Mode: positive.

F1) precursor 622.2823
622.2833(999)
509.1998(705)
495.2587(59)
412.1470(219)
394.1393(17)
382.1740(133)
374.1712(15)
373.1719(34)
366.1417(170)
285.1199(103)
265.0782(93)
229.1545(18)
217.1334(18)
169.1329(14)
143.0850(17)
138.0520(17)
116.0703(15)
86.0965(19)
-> Unknown. RT 3.4 min.

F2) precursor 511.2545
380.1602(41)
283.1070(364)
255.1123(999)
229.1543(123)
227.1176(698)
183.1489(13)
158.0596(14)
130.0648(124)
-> Ion C27H35N4O6+, likely [M+H]+ of C27H34N4O6; structure open. Estimated probability 0.95. RT 3.5 min.
Annotated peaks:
  m/z 130.0648 C9H8N+
  m/z 227.1176 C14H15N2O+
  m/z 229.1543 C11H21N2O3+
  m/z 255.1123 C15H15N2O2+
  m/z 283.1070 C16H15N2O3+
  m/z 380.1602 C21H22N3O4+

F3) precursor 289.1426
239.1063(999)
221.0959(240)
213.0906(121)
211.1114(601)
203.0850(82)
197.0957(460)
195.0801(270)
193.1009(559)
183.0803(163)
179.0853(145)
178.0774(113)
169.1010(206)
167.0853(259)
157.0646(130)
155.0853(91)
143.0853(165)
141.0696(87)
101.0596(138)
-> The ion is C17H21O4+. Estimated probability 1.00. RT 3.3 min.
Annotated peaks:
  m/z 101.0596 C5H9O2+
  m/z 141.0696 C11H9+
  m/z 143.0853 C11H11+
  m/z 155.0853 C12H11+
  m/z 157.0646 C11H9O+
  m/z 167.0853 C13H11+
  m/z 169.1010 C13H13+
  m/z 178.0774 C14H10+•
  m/z 179.0853 C14H11+
  m/z 183.0803 C13H11O+
  m/z 193.1009 C15H13+ (C2H8O4 lost)
  m/z 195.0801 C14H11O+ (C3H10O3 lost)
  m/z 197.0957 C14H13O+ (C3H8O3 lost)
  m/z 203.0850 C16H11+ (CH10O4 lost)
  m/z 211.1114 C15H15O+ (C2H6O3 lost)
  m/z 213.0906 C14H13O2+ (C3H8O2 lost)
  m/z 221.0959 C16H13O+ (CH8O3 lost)
  m/z 239.1063 C16H15O2+ (CH6O2 lost)

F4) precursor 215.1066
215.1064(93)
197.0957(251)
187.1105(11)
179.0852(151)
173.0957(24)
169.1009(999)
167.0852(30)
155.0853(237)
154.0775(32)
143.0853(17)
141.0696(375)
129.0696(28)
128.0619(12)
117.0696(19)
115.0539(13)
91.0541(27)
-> The ion is C14H15O2+. Estimated probability 1.00. RT 3.5 min.
Annotated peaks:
  m/z 141.0696 C11H9+ (C3H6O2 lost)
  m/z 155.0853 C12H11+ (C2H4O2 lost)
  m/z 169.1009 C13H13+ (CH2O2 lost)
  m/z 179.0852 C14H11+ (2 H2O lost)
  m/z 197.0957 C14H13O+ (H2O lost)
  m/z 215.1064 precursor

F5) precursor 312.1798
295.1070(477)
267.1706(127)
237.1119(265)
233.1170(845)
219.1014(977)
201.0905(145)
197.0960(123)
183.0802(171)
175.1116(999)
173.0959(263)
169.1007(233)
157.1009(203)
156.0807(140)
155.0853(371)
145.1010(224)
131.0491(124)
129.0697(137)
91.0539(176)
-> Ion C16H26NO5+, likely [M+NH4]+ of C16H22O5; structure open. Estimated probability 0.91. RT 3.3 min.
Annotated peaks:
  m/z 91.0539 C7H7+
  m/z 129.0697 C10H9+
  m/z 131.0491 C9H7O+
  m/z 145.1010 C11H13+
  m/z 155.0853 C12H11+
  m/z 156.0807 C11H10N+
  m/z 157.1009 C12H13+
  m/z 169.1007 C13H13+
  m/z 175.1116 C12H15O+
  m/z 183.0802 C13H11O+
  m/z 197.0960 C14H13O+
  m/z 201.0905 C13H13O2+
  m/z 219.1014 C13H15O3+ (C3H11NO2 lost)
  m/z 233.1170 C14H17O3+ (C2H9NO2 lost)
  m/z 237.1119 C13H17O4+ (C3H9NO lost)

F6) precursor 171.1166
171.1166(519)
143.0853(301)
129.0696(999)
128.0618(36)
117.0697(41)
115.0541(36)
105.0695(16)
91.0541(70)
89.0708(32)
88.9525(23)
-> The ion is C13H15+. Estimated probability 0.99. RT 3.5 min.
Annotated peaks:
  m/z 91.0541 C7H7+ (C6H8 lost)
  m/z 117.0697 C9H9+ (C4H6 lost)
  m/z 129.0696 C10H9+ (C3H6 lost)
  m/z 143.0853 C11H11+ (C2H4 lost)
  m/z 171.1166 precursor

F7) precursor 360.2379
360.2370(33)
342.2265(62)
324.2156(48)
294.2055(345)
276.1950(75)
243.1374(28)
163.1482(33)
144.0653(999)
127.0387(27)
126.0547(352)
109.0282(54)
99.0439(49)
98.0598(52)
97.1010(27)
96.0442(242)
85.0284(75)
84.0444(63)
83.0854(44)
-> The ion is C18H34NO6+. Estimated probability 1.00. RT 3.4 min.
Annotated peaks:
  m/z 83.0854 C6H11+
  m/z 84.0444 C4H6NO+
  m/z 85.0284 C4H5O2+
  m/z 96.0442 C5H6NO+
  m/z 98.0598 C5H8NO+
  m/z 99.0439 C5H7O2+
  m/z 109.0282 C6H5O2+
  m/z 126.0547 C6H8NO2+
  m/z 144.0653 C6H10NO3+
  m/z 276.1950 C17H26NO2+ (CH8O4 lost)
  m/z 294.2055 C17H28NO3+ (CH6O3 lost)
  m/z 324.2156 C18H30NO4+ (2 H2O lost)
  m/z 342.2265 C18H32NO5+ (H2O lost)
  m/z 360.2370 precursor

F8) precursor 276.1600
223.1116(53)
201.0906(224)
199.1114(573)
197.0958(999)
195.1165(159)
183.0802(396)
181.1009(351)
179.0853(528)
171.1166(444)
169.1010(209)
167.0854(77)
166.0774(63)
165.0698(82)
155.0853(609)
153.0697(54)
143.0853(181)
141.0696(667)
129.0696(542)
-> C16H22NO3+ fits the precursor and fragments; [M+H]+ of C16H21NO3. Structure not assigned. RT 3.5 min.
Annotated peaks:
  m/z 129.0696 C10H9+
  m/z 141.0696 C11H9+
  m/z 143.0853 C11H11+
  m/z 155.0853 C12H11+
  m/z 165.0698 C13H9+
  m/z 167.0854 C13H11+
  m/z 169.1010 C13H13+
  m/z 171.1166 C13H15+
  m/z 179.0853 C14H11+ (C2H11NO3 lost)
  m/z 181.1009 C14H13+ (C2H9NO3 lost)
  m/z 183.0802 C13H11O+ (C3H11NO2 lost)
  m/z 195.1165 C15H15+ (CH7NO3 lost)
  m/z 197.0958 C14H13O+ (C2H9NO2 lost)
  m/z 199.1114 C14H15O+ (C2H7NO2 lost)
  m/z 201.0906 C13H13O2+ (C3H9NO lost)
  m/z 223.1116 C16H15O+ (2 H2O + NH3 lost)

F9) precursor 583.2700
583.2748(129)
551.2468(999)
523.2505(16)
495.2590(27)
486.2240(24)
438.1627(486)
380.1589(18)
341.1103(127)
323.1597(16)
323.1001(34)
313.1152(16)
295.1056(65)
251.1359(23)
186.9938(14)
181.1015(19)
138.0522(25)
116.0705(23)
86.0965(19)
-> Not annotated. RT 3.4 min.

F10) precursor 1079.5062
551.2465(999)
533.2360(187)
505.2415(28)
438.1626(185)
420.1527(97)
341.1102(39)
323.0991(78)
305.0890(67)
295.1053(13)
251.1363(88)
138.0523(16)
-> Not annotated. RT 3.5 min.

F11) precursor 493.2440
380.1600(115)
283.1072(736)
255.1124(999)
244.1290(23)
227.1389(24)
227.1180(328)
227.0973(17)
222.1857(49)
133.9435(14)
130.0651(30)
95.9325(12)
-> The ion is C27H33N4O5+. This ion alone may not settle the call. Estimated probability 0.95. RT 3.5 min.
Annotated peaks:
  m/z 222.1857 C14H24NO+
  m/z 227.1180 C14H15N2O+
  m/z 255.1124 C15H15N2O2+
  m/z 283.1072 C16H15N2O3+
  m/z 380.1600 C21H22N3O4+

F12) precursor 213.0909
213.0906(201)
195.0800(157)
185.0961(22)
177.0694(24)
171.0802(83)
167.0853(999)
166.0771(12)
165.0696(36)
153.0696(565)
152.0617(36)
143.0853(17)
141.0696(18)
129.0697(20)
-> The ion is C14H13O2+. Estimated probability 1.00. RT 3.4 min.
Annotated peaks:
  m/z 153.0696 C12H9+ (C2H4O2 lost)
  m/z 167.0853 C13H11+ (CH2O2 lost)
  m/z 171.0802 C12H11O+ (C2H2O lost)
  m/z 195.0800 C14H11O+ (H2O lost)
  m/z 213.0906 precursor

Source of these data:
Source: Pseudomonas
Mass spectrometer: Q Exactive
Study: Fractions Pseudomonas
Tags: Bioactivity guided fractionation
